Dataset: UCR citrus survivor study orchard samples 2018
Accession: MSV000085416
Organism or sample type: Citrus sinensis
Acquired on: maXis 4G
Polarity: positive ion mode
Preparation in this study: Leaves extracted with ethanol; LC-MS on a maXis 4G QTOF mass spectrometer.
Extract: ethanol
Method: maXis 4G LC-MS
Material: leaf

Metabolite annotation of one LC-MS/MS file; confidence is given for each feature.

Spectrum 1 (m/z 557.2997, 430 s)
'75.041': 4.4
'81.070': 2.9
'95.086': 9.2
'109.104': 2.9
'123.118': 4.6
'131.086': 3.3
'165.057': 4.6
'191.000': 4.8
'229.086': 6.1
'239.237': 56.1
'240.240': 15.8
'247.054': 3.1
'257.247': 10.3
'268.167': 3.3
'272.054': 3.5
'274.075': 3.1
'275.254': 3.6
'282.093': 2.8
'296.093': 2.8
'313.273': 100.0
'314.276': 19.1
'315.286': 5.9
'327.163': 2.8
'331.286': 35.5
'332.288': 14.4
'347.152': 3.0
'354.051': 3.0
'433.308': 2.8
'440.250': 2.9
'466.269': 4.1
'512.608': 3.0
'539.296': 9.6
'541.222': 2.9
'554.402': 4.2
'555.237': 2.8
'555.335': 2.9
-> Ion C25H49O11S+, likely [M+H]+ of C25H48O11S; structure open. Likely class: Glycerolipids.
Fragment ions: 95.086: C7H11+; 123.118: C9H15+; 229.086: C14H13O3+; 239.237: C16H31O+; 257.247: C16H33O2+; 313.273: C19H37O3+; 331.286: C19H39O4+

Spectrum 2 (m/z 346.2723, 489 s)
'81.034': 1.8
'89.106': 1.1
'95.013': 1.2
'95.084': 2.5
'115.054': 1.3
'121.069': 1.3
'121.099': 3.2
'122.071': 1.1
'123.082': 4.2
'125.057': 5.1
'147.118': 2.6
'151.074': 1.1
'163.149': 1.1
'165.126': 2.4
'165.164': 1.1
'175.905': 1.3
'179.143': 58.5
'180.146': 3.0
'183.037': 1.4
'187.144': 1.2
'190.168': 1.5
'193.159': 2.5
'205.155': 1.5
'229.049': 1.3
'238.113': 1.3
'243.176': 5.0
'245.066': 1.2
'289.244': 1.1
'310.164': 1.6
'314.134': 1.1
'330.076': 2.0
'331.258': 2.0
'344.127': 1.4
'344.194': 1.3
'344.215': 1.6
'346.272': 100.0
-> The ion is C20H37NNaO2+. This ion alone may not settle the call.
Fragment ions: 123.082: C8H11O+; 125.057: C5H10NaO2+; 147.118: C11H15+; 179.143: C12H19O+; 193.159: C13H21O+; 346.272: C20H37NNaO2+ precursor

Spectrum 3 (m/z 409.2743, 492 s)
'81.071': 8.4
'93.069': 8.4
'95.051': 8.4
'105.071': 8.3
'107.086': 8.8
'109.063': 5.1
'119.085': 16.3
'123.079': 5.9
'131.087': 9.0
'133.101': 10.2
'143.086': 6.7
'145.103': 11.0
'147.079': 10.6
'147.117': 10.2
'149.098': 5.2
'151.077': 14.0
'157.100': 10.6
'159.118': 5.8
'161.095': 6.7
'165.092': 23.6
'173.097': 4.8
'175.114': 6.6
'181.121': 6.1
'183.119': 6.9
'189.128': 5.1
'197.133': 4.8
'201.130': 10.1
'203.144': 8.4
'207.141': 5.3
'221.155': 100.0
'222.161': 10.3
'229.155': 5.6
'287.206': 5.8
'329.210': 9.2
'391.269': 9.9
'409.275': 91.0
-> The ion is C27H37O3+.
Fragment ions: 105.071: C8H9+; 107.086: C8H11+; 119.085: C9H11+; 131.087: C10H11+; 133.101: C10H13+; 143.086: C11H11+; 147.117: C11H15+; 159.118: C12H15+; 165.092: C10H13O2+; 173.097: C12H13O+; 189.128: C13H17O+; 197.133: C15H17+; 203.144: C14H19O+; 221.155: C14H21O2+; 409.275: C27H37O3+ precursor

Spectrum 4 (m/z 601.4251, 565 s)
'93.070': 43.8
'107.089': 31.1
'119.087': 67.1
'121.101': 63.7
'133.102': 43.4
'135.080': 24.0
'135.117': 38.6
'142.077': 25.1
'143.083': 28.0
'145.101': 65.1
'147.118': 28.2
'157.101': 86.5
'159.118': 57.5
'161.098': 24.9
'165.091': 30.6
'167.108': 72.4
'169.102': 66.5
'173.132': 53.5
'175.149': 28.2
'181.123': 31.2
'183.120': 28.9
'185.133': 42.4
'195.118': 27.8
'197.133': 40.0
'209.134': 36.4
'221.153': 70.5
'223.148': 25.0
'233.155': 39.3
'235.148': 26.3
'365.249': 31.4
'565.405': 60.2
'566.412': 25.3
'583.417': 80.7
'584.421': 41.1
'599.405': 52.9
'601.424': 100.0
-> The ion is C40H57O4+.
Fragment ions: 93.070: C7H9+; 121.101: C9H13+; 133.102: C10H13+; 135.080: C9H11O+; 135.117: C10H15+; 142.077: C11H10+•; 145.101: C11H13+; 147.118: C11H15+; 157.101: C12H13+; 159.118: C12H15+; 165.091: C10H13O2+; 169.102: C13H13+; 173.132: C13H17+; 181.123: C11H17O2+; 185.133: C14H17+; 195.118: C15H15+; 197.133: C15H17+; 223.148: C17H19+; 235.148: C18H19+; 365.249: C25H33O2+; 565.405: C40H53O2+; 566.412: C40H54O2+•; 583.417: C40H55O3+; 584.421: C40H56O3+•; 601.424: C40H57O4+ precursor

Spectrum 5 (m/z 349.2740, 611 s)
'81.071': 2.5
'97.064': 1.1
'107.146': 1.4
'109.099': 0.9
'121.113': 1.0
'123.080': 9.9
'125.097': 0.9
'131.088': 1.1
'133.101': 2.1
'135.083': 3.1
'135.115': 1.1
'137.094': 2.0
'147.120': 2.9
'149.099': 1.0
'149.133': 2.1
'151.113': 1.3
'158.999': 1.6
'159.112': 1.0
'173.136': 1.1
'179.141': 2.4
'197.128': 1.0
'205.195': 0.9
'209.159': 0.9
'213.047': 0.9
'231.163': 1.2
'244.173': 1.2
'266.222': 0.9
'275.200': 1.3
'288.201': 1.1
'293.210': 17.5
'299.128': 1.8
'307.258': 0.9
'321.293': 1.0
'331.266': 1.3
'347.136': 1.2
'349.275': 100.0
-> The ion is C22H37O3+.
Fragment ions: 81.071: C6H9+; 123.080: C8H11O+; 125.097: C8H13O+; 133.101: C10H13+; 149.133: C11H17+; 205.195: C15H25+; 275.200: C18H27O2+; 293.210: C18H29O3+; 349.275: C22H37O3+ precursor
Candidates for C22H36O3 [M+H]+, with the chance of each: CCCC=Cc1oc(CCCCCCCCCCC(=O)O)c(C)c1C, p=0.15; CC(=O)CC1=CCCC2C1(C)CCC(C)C2(C)CCC(C)CC(=O)O, p=0.06; CC(=O)CCC1C(=O)CCC2CC3(C)C(CCC3OC(C)(C)C)CC21, p=0.05; 12,15-Epoxy-13,14-dimethyleicosa-10,12,14-trienoic acid, CCCCCc1oc(C=CCCCCCCCCC(=O)O)c(C)c1C, p=0.04; something else, p=0.70

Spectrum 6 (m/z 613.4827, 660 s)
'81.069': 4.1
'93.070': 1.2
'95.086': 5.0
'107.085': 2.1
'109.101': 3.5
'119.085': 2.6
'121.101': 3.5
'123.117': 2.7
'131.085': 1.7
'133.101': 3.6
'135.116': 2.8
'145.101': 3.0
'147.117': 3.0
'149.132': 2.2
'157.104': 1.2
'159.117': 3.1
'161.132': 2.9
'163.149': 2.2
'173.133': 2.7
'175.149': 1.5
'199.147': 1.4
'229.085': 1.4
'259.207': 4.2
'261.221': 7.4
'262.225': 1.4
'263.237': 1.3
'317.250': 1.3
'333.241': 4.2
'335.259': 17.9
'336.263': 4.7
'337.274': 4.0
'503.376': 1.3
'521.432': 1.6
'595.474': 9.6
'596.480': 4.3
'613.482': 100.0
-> The ion is C39H65O5+. Likely class: Glycerolipids.
Fragment ions: 81.069: C6H9+; 93.070: C7H9+; 95.086: C7H11+; 107.085: C8H11+; 109.101: C8H13+; 119.085: C9H11+; 121.101: C9H13+; 123.117: C9H15+; 131.085: C10H11+; 133.101: C10H13+; 145.101: C11H13+; 147.117: C11H15+; 149.132: C11H17+; 159.117: C12H15+; 161.132: C12H17+; 163.149: C12H19+; 173.133: C13H17+; 175.149: C13H19+; 199.147: C15H19+; 229.085: C14H13O3+; 259.207: C18H27O+; 261.221: C18H29O+; 263.237: C18H31O+; 335.259: C21H35O3+; 337.274: C21H37O3+; 595.474: C39H63O4+; 613.482: C39H65O5+ precursor

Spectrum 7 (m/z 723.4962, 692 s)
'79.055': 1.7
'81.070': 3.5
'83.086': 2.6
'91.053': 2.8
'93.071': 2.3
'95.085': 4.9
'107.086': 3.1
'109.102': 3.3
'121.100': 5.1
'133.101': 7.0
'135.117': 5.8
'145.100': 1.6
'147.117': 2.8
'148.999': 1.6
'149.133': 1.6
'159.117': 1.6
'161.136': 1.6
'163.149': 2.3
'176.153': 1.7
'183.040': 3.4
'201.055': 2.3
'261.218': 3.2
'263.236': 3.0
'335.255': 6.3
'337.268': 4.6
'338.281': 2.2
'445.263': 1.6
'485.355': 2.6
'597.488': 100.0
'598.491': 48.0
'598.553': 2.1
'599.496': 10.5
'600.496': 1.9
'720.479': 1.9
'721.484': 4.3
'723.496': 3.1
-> Ion C41H72O8P+, likely [M+H]+ of C41H71O8P; structure open.
Fragment ions: 95.085: C7H11+; 133.101: C10H13+; 135.117: C10H15+; 723.496: C41H72O8P+ precursor
Candidates for C41H71O8P [M+H]+, with the chance of each: CCC=CCC=CCC=CCCCCCCCC(=O)OC(COC(=O)CCCCCCCC=CCC=CCCCCC)COP(=O)(O)OCC, p=0.47; something else, p=0.53

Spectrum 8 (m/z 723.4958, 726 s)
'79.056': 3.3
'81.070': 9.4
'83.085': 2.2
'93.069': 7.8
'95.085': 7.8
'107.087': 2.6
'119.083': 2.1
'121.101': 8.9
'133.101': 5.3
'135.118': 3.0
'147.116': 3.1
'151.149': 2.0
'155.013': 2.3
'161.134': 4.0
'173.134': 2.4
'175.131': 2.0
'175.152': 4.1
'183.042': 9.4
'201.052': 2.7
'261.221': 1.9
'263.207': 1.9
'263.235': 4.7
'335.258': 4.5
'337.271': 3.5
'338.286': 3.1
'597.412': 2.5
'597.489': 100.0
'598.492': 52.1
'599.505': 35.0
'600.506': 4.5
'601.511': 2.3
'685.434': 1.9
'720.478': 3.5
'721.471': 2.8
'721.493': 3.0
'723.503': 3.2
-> Ion C41H72O8P+, likely [M+H]+ of C41H71O8P; structure open.
Fragment ions: 81.070: C6H9+; 93.069: C7H9+; 95.085: C7H11+; 121.101: C9H13+; 133.101: C10H13+; 183.042: C5H12O5P+; 335.258: C21H35O3+; 597.489: C39H65O4+; 599.505: C39H67O4+; 723.503: C41H72O8P+ precursor
Candidates for C41H71O8P [M+H]+, with the chance of each: CCC=CCC=CCC=CCCCCCCCC(=O)OC(COC(=O)CCCCCCCC=CCC=CCCCCC)COP(=O)(O)OCC, p=0.47; something else, p=0.53

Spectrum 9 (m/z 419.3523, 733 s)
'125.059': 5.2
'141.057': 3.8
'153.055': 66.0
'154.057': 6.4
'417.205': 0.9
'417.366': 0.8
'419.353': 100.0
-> Ion C27H47O3+, likely [M+H]+ of C27H46O3; structure open.
Fragment ions: 125.059: C7H9O2+; 153.055: C8H9O3+; 419.353: C27H47O3+ precursor
Candidates for C27H46O3 [M+H]+, with the chance of each: CCCCCCCCCCCCCCCCCCCCC1=CC(=O)C=C(OC)C1=O (in silico), p=0.08; COc1c(O)cc(O)cc1CCC(C)CCCC(C)CCCC(C)CCC=C(C)C, p=0.04; something else, p=0.88
